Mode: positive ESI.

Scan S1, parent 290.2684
57.071 (1)
70.066 (1)
88.076 (4) [C4H10NO+]
102.092 (2) [C5H12NO+]
228.232 (46) [C14H30NO+ loss of C2H6O2]
229.235 (4)
272.258 (3) [C16H34NO2+ loss of H2O]
290.269 (100) [C16H36NO3+ (precursor)]
Assignment: Ion C16H36NO3+, likely [M+H]+ of C16H35NO3; structure open. It comes off at 11.3 min. Energy setting: 30.
Chance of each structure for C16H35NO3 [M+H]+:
- N,N-bis(2-hydroxyethyl)dodecan-1-amine oxide, CCCCCCCCCCCC[N+]([O-])(CCO)CCO 0.23
- 2-[decyl-[2-(2-hydroxyethoxy)ethyl]amino]ethanol, CCCCCCCCCCN(CCO)CCOCCO 0.21
- 1-[bis(2-hydroxyethyl)amino]dodecan-2-ol, CCCCCCCCCCC(O)CN(CCO)CCO 0.05
- none of these 0.51

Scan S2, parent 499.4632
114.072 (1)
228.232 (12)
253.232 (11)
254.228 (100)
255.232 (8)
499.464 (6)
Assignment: No annotation. It comes off at 11.2 min. Energy setting: 30.

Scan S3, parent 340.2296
57.071 (5) [C4H9+]
69.071 (9) [C5H9+]
71.086 (3)
87.027 (3)
133.065 (10) [C9H9O+]
135.080 (100) [C9H11O+]
136.084 (4)
143.088 (3)
151.075 (9) [C9H11O2+]
165.036 (19) [C9H9OS+]
167.053 (15) [C9H11OS+]
179.052 (15) [C10H11OS+]
231.097 (10)
277.162 (42) [C17H25OS+ loss of C2H9NO]
278.165 (3)
295.172 (48)
Assignment: The ion is C19H34NO2S+. It comes off at 11.3 min. Energy setting: 30.

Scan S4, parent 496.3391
86.097 (4) [C5H12N+]
104.107 (3)
125.000 (2)
184.073 (100) [C5H15NO4P+]
185.077 (3)
Assignment: Lipid: LPC 16:0 (C24H50NO7P, [M+H]+). It comes off at 11.1 min. Energy setting: 30.

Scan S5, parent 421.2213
51.942 (1)
57.071 (1)
59.982 (1)
82.055 (1)
87.108 (1)
101.060 (2)
119.071 (5) [C5H11O3+]
135.080 (89) [C9H11O+]
136.084 (6)
155.009 (2)
173.096 (5) [C12H13O+]
209.117 (100) [C12H17O3+]
210.120 (7)
253.143 (17) [C14H21O4+]
Assignment: C23H33O7+ fits the precursor and fragments; [M+H]+ of C23H32O7. Structure not assigned. It comes off at 11.1 min. Energy setting: 30.

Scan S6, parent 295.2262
57.071 (10) [C4H9+]
67.055 (23) [C5H7+]
69.070 (17) [C5H9+]
71.086 (42) [C5H11+]
81.070 (28) [C6H9+]
83.086 (17) [C6H11+]
85.101 (8) [C6H13+]
93.070 (26) [C7H9+]
95.050 (7) [C6H7O+]
95.086 (27) [C7H11+]
97.065 (7) [C6H9O+]
97.102 (10) [C7H13+]
99.081 (47) [C6H11O+]
107.086 (17) [C8H11+]
109.101 (27) [C8H13+]
119.086 (9) [C9H11+]
121.101 (23) [C9H13+]
125.096 (9) [C8H13O+]
133.101 (8) [C10H13+]
135.117 (9) [C10H15+]
137.096 (18) [C9H13O+]
139.112 (9) [C9H15O+]
147.117 (16) [C11H15+]
151.112 (33) [C10H15O+]
161.133 (10) [C12H17+]
165.127 (16)
277.216 (100) [C18H29O2+ loss of H2O]
295.226 (89) [C18H31O3+ (precursor)]
Assignment: The ion is C18H31O3+. It comes off at 11.2 min. Energy setting: 30.

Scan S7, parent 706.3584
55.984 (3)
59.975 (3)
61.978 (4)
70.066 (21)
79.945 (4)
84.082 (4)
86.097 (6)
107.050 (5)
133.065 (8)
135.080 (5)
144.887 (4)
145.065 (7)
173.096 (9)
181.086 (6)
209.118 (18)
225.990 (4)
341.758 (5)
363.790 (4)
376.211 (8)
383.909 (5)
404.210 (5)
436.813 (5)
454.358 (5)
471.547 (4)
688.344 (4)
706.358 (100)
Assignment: Unassigned. It comes off at 11.1 min. Energy setting: 30.

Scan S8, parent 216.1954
55.055 (12) [C4H7+]
57.071 (13) [C4H9+]
69.071 (23) [C5H9+]
71.086 (10) [C5H11+]
74.097 (9) [C4H12N+]
81.070 (31) [C6H9+]
83.086 (57) [C6H11+]
93.070 (9) [C7H9+]
95.086 (20) [C7H11+]
97.065 (23) [C6H9O+]
97.101 (47) [C7H13+]
100.076 (11) [C5H10NO+]
107.086 (28) [C8H11+]
109.101 (11) [C8H13+]
111.081 (21) [C7H11O+]
114.091 (10) [C6H12NO+]
121.101 (24) [C9H13+ loss of C3H13NO2]
123.117 (11) [C9H15+ loss of C3H11NO2]
125.096 (18)
133.929 (8)
135.117 (8) [C10H15+ loss of C2H11NO2]
139.112 (11) [C9H15O+ loss of C3H11NO]
151.939 (38)
163.148 (100) [C12H19+ loss of 2 H2O + NH3]
164.151 (8)
169.950 (14)
181.158 (51) [C12H21O+ loss of H2O + NH3]
198.185 (20) [C12H24NO+ loss of H2O]
Assignment: The ion is C12H26NO2+. It comes off at 11.2 min. Energy setting: 30.

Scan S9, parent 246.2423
57.070 (1) [C4H9+]
70.066 (1)
88.076 (3)
102.092 (1)
106.086 (4)
228.232 (4) [C14H30NO+ loss of H2O]
246.242 (100) [C14H32NO2+ (precursor)]
Assignment: The ion is C14H32NO2+. It comes off at 11.2 min. Energy setting: 30.

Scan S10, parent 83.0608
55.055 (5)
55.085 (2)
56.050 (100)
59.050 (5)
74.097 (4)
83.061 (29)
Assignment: Unassigned. It comes off at 11.3 min. Energy setting: 30.

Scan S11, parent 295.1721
57.071 (8) [C4H9+]
69.070 (15) [C5H9+]
71.086 (7) [C5H11+]
82.087 (3)
95.086 (3)
99.080 (3)
105.071 (11) [C8H9+]
116.856 (3)
133.065 (51) [C9H9O+]
134.073 (19) [C9H10O+•]
135.080 (100) [C9H11O+]
151.075 (18) [C9H11O2+]
165.037 (44) [C9H9OS+]
167.053 (7) [C9H11OS+]
179.053 (23) [C10H11OS+]
208.756 (4)
277.162 (15) [C17H25OS+ loss of H2O]
277.216 (8)
Assignment: Tentative composition C17H27O2S+. It comes off at 11.3 min. Energy setting: 30.

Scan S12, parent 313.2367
57.034 (7)
57.071 (45) [C4H9+]
67.055 (10) [C5H7+]
69.071 (13) [C5H9+]
71.086 (43) [C5H11+]
81.071 (25) [C6H9+]
85.102 (88) [C6H13+]
91.054 (7) [C7H7+]
93.070 (7) [C7H9+]
95.086 (54) [C7H11+]
97.101 (11) [C7H13+]
99.081 (8) [C6H11O+]
105.070 (8) [C8H9+]
107.086 (14) [C8H11+]
109.102 (12) [C8H13+]
113.096 (100) [C7H13O+]
121.101 (32) [C9H13+]
123.117 (7) [C9H15+]
135.117 (10) [C10H15+]
139.112 (11) [C9H15O+]
141.127 (7)
147.117 (10) [C11H15+]
161.132 (8) [C12H17+]
165.127 (13) [C11H17O+]
183.138 (10) [C11H19O2+]
228.126 (13)
277.216 (31) [C18H29O2+ loss of 2 H2O]
295.226 (26)
Assignment: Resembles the [M+H-H2O]+ spectrum of FA 18:1;O2 (m/z 297.2424); the precursor differs by +O. That gives C18H33O4+. The link is tentative. It comes off at 11.2 min. Energy setting: 30.

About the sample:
Species: Mus musculus
MS platform: Thermo Q Exactive Orbitrap
Treatment: unilateral ischemia-reperfusion (UIR)
Material: kidney
Method: positive mode
Time: day 21 after surgery
Strain: C57BL/6
This injection: chromatography: Reversed phase; ACQUITY UPLC® HSS T3 column
Title: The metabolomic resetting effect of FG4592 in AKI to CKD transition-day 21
